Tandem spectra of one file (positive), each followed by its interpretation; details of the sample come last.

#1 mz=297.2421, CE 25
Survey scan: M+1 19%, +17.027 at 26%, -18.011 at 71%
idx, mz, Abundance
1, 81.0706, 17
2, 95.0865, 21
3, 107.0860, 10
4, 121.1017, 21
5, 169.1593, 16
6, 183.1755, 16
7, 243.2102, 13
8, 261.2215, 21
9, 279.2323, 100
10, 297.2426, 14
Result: The ion is C18H33O3+. Retention 14.6 min.
Annotated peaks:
- 81.0706 = C6H9+
- 95.0865 = C7H11+
- 107.0860 = C8H11+
- 121.1017 = C9H13+
- 169.1593 = C11H21O+
- 183.1755 = C12H23O+
- 261.2215 = C18H29O+ loss of 2 H2O
- 279.2323 = C18H31O2+ loss of H2O
- 297.2426 = C18H33O3+ precursor

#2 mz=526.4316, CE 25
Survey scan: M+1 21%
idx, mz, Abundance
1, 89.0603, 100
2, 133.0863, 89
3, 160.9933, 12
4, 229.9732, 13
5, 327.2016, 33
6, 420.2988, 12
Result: C27H60NO8+; most likely C27H56O8 as [M+NH4]+. No structure assigned. Class: Organooxygen compounds. Retention 14.6 min.
Ranked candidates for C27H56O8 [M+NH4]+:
- CCCCCCCCCCCCCOCCOCCOCCOCCOCCOCCOCCO: 0.19
- CCCCCCCCCCCC(C)OCCOCCOCCOCCOCCOCCOCCO (in silico): 0.10
- something else: 0.71

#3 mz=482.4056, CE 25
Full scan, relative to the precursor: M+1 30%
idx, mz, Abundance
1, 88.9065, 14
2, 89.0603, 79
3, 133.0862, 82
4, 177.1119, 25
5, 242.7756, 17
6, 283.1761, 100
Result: C25H56NO7+; most likely C25H52O7 as [M+NH4]+. No structure assigned. Class: Organooxygen compounds. Retention 14.7 min.
Ranked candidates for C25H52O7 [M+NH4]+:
- CCCCCCCCCCCCCOCCOCCOCCOCCOCCOCCO: 0.28
- CCCCCCCCCCCC(C)OCCOCCOCCOCCOCCOCCO (in silico): 0.06
- something else: 0.66
Annotated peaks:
- 283.1761 = C12H27O7+

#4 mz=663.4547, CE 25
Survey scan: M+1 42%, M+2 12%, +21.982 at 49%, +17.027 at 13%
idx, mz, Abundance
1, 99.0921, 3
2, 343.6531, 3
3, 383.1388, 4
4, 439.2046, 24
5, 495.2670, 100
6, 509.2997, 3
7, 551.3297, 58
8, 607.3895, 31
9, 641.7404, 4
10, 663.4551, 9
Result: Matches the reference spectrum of Tris(2,4-di-tert-butylphenyl)phosphate. Formula C42H63O4P, ion [M+H]+, structure CC(C)(C)c1ccc(OP(=O)(Oc2ccc(C(C)(C)C)cc2C(C)(C)C)Oc2ccc(C(C)(C)C)cc2C(C)(C)C)c(C(C)(C)C)c1. Compound class: Organic acids and derivatives / Organic phosphoric acids and derivatives. Retention 14.7 min.
Annotated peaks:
- 439.2046 = C26H32O4P+
- 495.2670 = C30H40O4P+
- 551.3297 = C34H48O4P+
- 663.4551 = C42H64O4P+ precursor

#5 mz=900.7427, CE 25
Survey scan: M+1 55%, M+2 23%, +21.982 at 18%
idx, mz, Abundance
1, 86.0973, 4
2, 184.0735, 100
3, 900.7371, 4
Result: C52H103NO8P+; most likely C52H102NO8P as [M+H]+. No structure assigned. Class: Glycerophospholipids. Retention 14.7 min.
Annotated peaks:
- 86.0973 = C5H12N+
- 184.0735 = C5H15NO4P+
- 900.7371 = C52H103NO8P+ precursor

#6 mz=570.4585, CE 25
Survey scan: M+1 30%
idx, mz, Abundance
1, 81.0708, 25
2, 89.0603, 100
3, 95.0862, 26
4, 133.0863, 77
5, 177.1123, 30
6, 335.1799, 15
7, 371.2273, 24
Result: C29H64NO9+; most likely C29H60O9 as [M+NH4]+. No structure assigned. Class: Organooxygen compounds. Retention 14.8 min.
Ranked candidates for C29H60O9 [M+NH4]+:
- CCCCCCCCCCCC(C)OCCOCCOCCOCCOCCOCCOCCOCCO: 0.26
- CCCCCCCCCCCCCOCCOCCOCCOCCOCCOCCOCCOCCO: 0.14
- CCCCCCCCCCC(CC)OCCOCCOCCOCCOCCOCCOCCOCCO (in silico): 0.04
- CCCCCCC(CCCCCC)OCCOCCOCCOCCOCCOCCOCCOCCO (in silico): 0.03
- something else: 0.53
Annotated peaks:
- 81.0708 = C6H9+
- 89.0603 = C4H9O2+
- 95.0862 = C7H11+
- 133.0863 = C6H13O3+
- 177.1123 = C8H17O4+

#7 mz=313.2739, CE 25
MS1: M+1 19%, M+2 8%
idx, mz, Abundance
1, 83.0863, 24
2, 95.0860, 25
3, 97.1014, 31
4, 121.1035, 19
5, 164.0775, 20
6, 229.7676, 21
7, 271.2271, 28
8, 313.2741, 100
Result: The ion is C19H37O3+. Retention 14.8 min.
Annotated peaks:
- 83.0863 = C6H11+
- 95.0860 = C7H11+
- 97.1014 = C7H13+
- 271.2271 = C16H31O3+ loss of C3H6
- 313.2741 = C19H37O3+ precursor

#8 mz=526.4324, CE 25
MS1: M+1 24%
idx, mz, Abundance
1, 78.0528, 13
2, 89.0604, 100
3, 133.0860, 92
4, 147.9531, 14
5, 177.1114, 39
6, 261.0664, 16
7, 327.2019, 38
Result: C27H60NO8+; most likely C27H56O8 as [M+NH4]+. No structure assigned. Class: Organooxygen compounds. Retention 14.8 min.
Ranked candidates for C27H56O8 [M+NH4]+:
- CCCCCCCCCCCCCOCCOCCOCCOCCOCCOCCOCCO: 0.19
- CCCCCCCCCCCC(C)OCCOCCOCCOCCOCCOCCOCCO (in silico): 0.10
- something else: 0.71
Annotated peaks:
- 327.2019 = C14H31O8+

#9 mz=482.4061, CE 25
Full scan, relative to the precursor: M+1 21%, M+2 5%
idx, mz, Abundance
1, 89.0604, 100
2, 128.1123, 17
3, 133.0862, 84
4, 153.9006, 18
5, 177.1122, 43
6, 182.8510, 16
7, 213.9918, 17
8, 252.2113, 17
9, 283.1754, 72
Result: C25H56NO7+; most likely C25H52O7 as [M+NH4]+. No structure assigned. Class: Organooxygen compounds. Retention 14.8 min.
Ranked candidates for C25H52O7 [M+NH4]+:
- CCCCCCCCCCCCCOCCOCCOCCOCCOCCOCCO: 0.28
- CCCCCCCCCCCC(C)OCCOCCOCCOCCOCCOCCO (in silico): 0.06
- something else: 0.66
Annotated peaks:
- 283.1754 = C12H27O7+

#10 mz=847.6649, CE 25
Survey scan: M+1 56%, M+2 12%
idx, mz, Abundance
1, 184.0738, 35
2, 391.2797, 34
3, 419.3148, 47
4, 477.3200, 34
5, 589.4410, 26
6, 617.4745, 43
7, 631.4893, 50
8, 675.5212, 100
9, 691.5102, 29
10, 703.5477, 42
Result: Not annotated. Retention 14.9 min.

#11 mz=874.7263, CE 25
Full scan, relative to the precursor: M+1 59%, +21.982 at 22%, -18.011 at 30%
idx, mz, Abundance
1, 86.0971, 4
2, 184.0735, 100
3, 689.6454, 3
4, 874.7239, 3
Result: Level 3: PC 42:0 | C50H100NO8P | [M+H]+. Retention 14.9 min.
Annotated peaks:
- 86.0971 = C5H12N+
- 184.0735 = C5H15NO4P+
- 874.7239 = C50H101NO8P+ precursor

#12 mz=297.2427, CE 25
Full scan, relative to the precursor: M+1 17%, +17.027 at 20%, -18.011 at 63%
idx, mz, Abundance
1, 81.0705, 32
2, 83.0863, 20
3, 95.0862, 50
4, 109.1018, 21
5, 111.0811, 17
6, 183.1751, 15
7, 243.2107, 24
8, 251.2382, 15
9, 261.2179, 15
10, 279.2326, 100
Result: The ion is C18H33O3+. Retention 14.9 min.
Annotated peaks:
- 81.0705 = C6H9+
- 83.0863 = C6H11+
- 95.0862 = C7H11+
- 109.1018 = C8H13+
- 111.0811 = C7H11O+
- 183.1751 = C12H23O+
- 251.2382 = C17H31O+ loss of CH2O2
- 279.2326 = C18H31O2+ loss of H2O

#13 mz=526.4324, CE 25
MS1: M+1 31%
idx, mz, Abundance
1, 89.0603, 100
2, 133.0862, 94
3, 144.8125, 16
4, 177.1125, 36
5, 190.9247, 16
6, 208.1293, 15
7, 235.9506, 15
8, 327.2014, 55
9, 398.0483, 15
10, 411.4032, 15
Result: C27H60NO8+; most likely C27H56O8 as [M+NH4]+. No structure assigned. Class: Organooxygen compounds. Retention 14.9 min.
Ranked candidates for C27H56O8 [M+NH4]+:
- CCCCCCCCCCCCCOCCOCCOCCOCCOCCOCCOCCO: 0.19
- CCCCCCCCCCCC(C)OCCOCCOCCOCCOCCOCCOCCO (in silico): 0.10
- something else: 0.71

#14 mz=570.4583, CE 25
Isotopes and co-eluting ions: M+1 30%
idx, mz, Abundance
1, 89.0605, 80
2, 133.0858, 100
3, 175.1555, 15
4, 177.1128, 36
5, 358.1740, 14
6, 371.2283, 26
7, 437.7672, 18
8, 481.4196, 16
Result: C29H64NO9+; most likely C29H60O9 as [M+NH4]+. No structure assigned. Class: Organooxygen compounds. Retention 15.0 min.
Ranked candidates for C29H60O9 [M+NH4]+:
- CCCCCCCCCCCC(C)OCCOCCOCCOCCOCCOCCOCCOCCO: 0.26
- CCCCCCCCCCCCCOCCOCCOCCOCCOCCOCCOCCOCCO: 0.14
- CCCCCCCCCCC(CC)OCCOCCOCCOCCOCCOCCOCCOCCO (in silico): 0.04
- CCCCCCC(CCCCCC)OCCOCCOCCOCCOCCOCCOCCOCCO (in silico): 0.03
- something else: 0.53
Annotated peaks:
- 89.0605 = C4H9O2+
- 133.0858 = C6H13O3+
- 177.1128 = C8H17O4+
- 371.2283 = C16H35O9+

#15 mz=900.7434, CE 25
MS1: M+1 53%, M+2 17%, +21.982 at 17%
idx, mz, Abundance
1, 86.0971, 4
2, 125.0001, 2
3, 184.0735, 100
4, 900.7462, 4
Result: C52H103NO8P+; most likely C52H102NO8P as [M+H]+. No structure assigned. Class: Glycerophospholipids. Retention 15.0 min.
Annotated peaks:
- 184.0735 = C5H15NO4P+
- 900.7462 = C52H103NO8P+ precursor

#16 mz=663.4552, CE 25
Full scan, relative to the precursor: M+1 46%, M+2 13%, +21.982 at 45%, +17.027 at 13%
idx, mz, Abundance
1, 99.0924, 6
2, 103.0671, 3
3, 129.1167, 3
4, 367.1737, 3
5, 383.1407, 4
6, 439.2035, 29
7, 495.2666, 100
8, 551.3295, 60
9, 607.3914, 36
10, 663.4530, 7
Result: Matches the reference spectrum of Tris(2,4-di-tert-butylphenyl)phosphate. Formula C42H63O4P, ion [M+H]+, structure CC(C)(C)c1ccc(OP(=O)(Oc2ccc(C(C)(C)C)cc2C(C)(C)C)Oc2ccc(C(C)(C)C)cc2C(C)(C)C)c(C(C)(C)C)c1. Belongs to Organic phosphoric acids and derivatives. Retention 15.0 min.
Annotated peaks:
- 495.2666 = C30H40O4P+
- 551.3295 = C34H48O4P+
- 663.4530 = C42H64O4P+ precursor

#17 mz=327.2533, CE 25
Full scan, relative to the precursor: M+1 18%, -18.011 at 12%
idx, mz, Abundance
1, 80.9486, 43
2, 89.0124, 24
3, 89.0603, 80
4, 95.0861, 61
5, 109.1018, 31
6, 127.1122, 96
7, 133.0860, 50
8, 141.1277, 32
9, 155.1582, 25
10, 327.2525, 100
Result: The ion is C19H35O4+. Retention 15.0 min.
Annotated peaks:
- 95.0861 = C7H11+
- 109.1018 = C8H13+
- 127.1122 = C8H15O+
- 141.1277 = C9H17O+
- 327.2525 = C19H35O4+ precursor

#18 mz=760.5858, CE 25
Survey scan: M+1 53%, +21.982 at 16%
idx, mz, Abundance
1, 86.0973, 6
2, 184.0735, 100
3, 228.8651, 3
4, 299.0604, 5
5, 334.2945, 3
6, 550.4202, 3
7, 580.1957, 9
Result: Level 3: PC 34:1 | C42H82NO8P | [M+H]+. Retention 15.0 min.
Annotated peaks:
- 86.0973 = C5H12N+
- 184.0735 = C5H15NO4P+

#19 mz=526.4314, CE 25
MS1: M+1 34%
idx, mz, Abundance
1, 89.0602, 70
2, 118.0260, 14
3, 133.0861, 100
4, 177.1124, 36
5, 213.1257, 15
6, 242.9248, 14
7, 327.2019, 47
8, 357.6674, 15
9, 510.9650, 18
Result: C27H60NO8+; most likely C27H56O8 as [M+NH4]+. No structure assigned. Class: Organooxygen compounds. Retention 15.1 min.
Ranked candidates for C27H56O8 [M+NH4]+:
- CCCCCCCCCCCCCOCCOCCOCCOCCOCCOCCOCCO: 0.19
- CCCCCCCCCCCC(C)OCCOCCOCCOCCOCCOCCOCCO (in silico): 0.10
- something else: 0.71
Annotated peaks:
- 327.2019 = C14H31O8+

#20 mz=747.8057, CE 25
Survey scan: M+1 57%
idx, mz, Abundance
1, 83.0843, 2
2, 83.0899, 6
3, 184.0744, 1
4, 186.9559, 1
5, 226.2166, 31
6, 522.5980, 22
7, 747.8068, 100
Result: No confident match or formula. Retention 15.1 min.

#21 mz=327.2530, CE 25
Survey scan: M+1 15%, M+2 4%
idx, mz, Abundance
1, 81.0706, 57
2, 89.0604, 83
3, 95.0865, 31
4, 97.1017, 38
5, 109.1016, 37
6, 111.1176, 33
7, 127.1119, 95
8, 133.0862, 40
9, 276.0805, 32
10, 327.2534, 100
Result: The ion is C19H35O4+. Retention 15.2 min.
Annotated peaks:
- 81.0706 = C6H9+
- 95.0865 = C7H11+
- 97.1017 = C7H13+
- 109.1016 = C8H13+
- 111.1176 = C8H15+
- 127.1119 = C8H15O+
- 327.2534 = C19H35O4+ precursor

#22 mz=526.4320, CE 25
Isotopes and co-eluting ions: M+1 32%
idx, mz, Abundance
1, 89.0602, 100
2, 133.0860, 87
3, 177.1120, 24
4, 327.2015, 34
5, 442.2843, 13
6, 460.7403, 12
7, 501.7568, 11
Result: C27H60NO8+; most likely C27H56O8 as [M+NH4]+. No structure assigned. Class: Organooxygen compounds. Retention 15.2 min.
Ranked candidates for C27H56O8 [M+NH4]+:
- CCCCCCCCCCCCCOCCOCCOCCOCCOCCOCCOCCO: 0.19
- CCCCCCCCCCCC(C)OCCOCCOCCOCCOCCOCCOCCO (in silico): 0.10
- something else: 0.71

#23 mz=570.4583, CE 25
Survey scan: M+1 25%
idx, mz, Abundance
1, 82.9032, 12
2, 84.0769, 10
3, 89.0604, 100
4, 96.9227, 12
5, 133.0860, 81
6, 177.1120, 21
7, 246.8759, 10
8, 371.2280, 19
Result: C29H64NO9+; most likely C29H60O9 as [M+NH4]+. No structure assigned. Class: Organooxygen compounds. Retention 15.3 min.
Ranked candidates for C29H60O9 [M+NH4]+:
- CCCCCCCCCCCC(C)OCCOCCOCCOCCOCCOCCOCCOCCO: 0.26
- CCCCCCCCCCCCCOCCOCCOCCOCCOCCOCCOCCOCCO: 0.14
- CCCCCCCCCCC(CC)OCCOCCOCCOCCOCCOCCOCCOCCO (in silico): 0.04
- CCCCCCC(CCCCCC)OCCOCCOCCOCCOCCOCCOCCOCCO (in silico): 0.03
- something else: 0.53
Annotated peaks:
- 89.0604 = C4H9O2+
- 133.0860 = C6H13O3+
- 177.1120 = C8H17O4+
- 371.2280 = C16H35O9+

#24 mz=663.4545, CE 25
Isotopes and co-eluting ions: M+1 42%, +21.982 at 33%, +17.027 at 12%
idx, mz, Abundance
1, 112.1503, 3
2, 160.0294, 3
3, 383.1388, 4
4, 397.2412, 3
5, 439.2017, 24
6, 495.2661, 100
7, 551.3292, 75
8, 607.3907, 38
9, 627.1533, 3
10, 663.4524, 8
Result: Tris(2,4-di-tert-butylphenyl)phosphate, C42H63O4P, [M+H]+, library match (level 2). SMILES CC(C)(C)c1ccc(OP(=O)(Oc2ccc(C(C)(C)C)cc2C(C)(C)C)Oc2ccc(C(C)(C)C)cc2C(C)(C)C)c(C(C)(C)C)c1. Class: Organic acids and derivatives / Organic phosphoric acids and derivatives. Retention 15.3 min.
Annotated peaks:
- 551.3292 = C34H48O4P+
- 663.4524 = C42H64O4P+ precursor

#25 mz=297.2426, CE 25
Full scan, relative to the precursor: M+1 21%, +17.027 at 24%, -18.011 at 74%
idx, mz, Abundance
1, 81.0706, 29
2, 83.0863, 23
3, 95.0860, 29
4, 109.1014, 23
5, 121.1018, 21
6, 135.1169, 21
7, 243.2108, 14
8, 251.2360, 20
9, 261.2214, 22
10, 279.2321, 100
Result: The ion is C18H33O3+. Retention 15.3 min.
Annotated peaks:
- 81.0706 = C6H9+
- 83.0863 = C6H11+
- 95.0860 = C7H11+
- 109.1014 = C8H13+
- 121.1018 = C9H13+
- 135.1169 = C10H15+
- 243.2108 = C18H27+ loss of 3 H2O
- 279.2321 = C18H31O2+ loss of H2O

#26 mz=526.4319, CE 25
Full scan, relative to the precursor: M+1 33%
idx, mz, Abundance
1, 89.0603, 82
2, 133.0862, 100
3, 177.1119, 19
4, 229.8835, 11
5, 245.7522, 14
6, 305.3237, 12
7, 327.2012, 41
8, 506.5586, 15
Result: C27H60NO8+; most likely C27H56O8 as [M+NH4]+. No structure assigned. Class: Organooxygen compounds. Retention 15.3 min.
Ranked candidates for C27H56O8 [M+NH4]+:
- CCCCCCCCCCCCCOCCOCCOCCOCCOCCOCCOCCO: 0.19
- CCCCCCCCCCCC(C)OCCOCCOCCOCCOCCOCCOCCO (in silico): 0.10
- something else: 0.71

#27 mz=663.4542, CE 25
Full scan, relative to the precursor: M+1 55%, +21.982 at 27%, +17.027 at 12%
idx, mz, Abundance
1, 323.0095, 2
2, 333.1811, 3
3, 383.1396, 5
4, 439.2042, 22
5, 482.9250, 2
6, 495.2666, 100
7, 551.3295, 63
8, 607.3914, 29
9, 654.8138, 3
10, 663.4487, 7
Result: [M+H]+, C42H63O4P, CC(C)(C)c1ccc(OP(=O)(Oc2ccc(C(C)(C)C)cc2C(C)(C)C)Oc2ccc(C(C)(C)C)cc2C(C)(C)C)c(C(C)(C)C)c1, Tris(2,4-di-tert-butylphenyl)phosphate [level 2]. (Organic acids and derivatives > Organic phosphoric acids and derivatives). Retention 15.4 min.
Annotated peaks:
- 439.2042 = C26H32O4P+
- 495.2666 = C30H40O4P+
- 551.3295 = C34H48O4P+
- 663.4487 = C42H64O4P+ precursor

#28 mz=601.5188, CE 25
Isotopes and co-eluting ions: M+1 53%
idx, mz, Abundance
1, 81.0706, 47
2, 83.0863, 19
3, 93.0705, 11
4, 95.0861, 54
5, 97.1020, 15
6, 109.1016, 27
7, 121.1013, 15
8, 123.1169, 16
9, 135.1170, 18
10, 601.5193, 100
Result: The ion is C39H69O4+. Class: Glycerolipids. Retention 15.5 min.
Annotated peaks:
- 81.0706 = C6H9+
- 83.0863 = C6H11+
- 93.0705 = C7H9+
- 95.0861 = C7H11+
- 97.1020 = C7H13+
- 109.1016 = C8H13+
- 121.1013 = C9H13+
- 123.1169 = C9H15+
- 135.1170 = C10H15+
- 601.5193 = C39H69O4+ precursor

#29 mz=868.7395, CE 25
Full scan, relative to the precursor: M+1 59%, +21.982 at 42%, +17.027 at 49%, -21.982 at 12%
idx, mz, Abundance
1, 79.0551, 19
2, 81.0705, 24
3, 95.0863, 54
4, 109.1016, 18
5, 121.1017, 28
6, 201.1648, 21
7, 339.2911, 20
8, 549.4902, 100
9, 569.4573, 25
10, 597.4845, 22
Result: C55H98NO6+; most likely C55H94O6 as [M+NH4]+. No structure assigned. Class: Glycerolipids. Retention 15.5 min.
Annotated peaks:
- 79.0551 = C6H7+
- 81.0705 = C6H9+
- 95.0863 = C7H11+
- 109.1016 = C8H13+
- 121.1017 = C9H13+
- 201.1648 = C15H21+
- 339.2911 = C21H39O3+
- 549.4902 = C35H65O4+
- 569.4573 = C37H61O4+

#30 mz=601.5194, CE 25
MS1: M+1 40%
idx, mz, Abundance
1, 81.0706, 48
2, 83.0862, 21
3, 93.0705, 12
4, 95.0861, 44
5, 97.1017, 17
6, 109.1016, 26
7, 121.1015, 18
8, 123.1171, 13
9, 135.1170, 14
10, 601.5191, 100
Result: The ion is C39H69O4+. Class: Glycerolipids. Retention 15.6 min.
Annotated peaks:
- 81.0706 = C6H9+
- 83.0862 = C6H11+
- 93.0705 = C7H9+
- 95.0861 = C7H11+
- 97.1017 = C7H13+
- 109.1016 = C8H13+
- 121.1015 = C9H13+
- 123.1171 = C9H15+
- 135.1170 = C10H15+
- 601.5191 = C39H69O4+ precursor

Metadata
Mass spectrometer: Thermo Q Exactive Orbitrap
Run type: pooled QC
Method: positive ion mode
Sample metadata: material: Renal cancer cells (RCC4); sample source: Renal cancer cells (RCC4) Factor Value[Ion
Study: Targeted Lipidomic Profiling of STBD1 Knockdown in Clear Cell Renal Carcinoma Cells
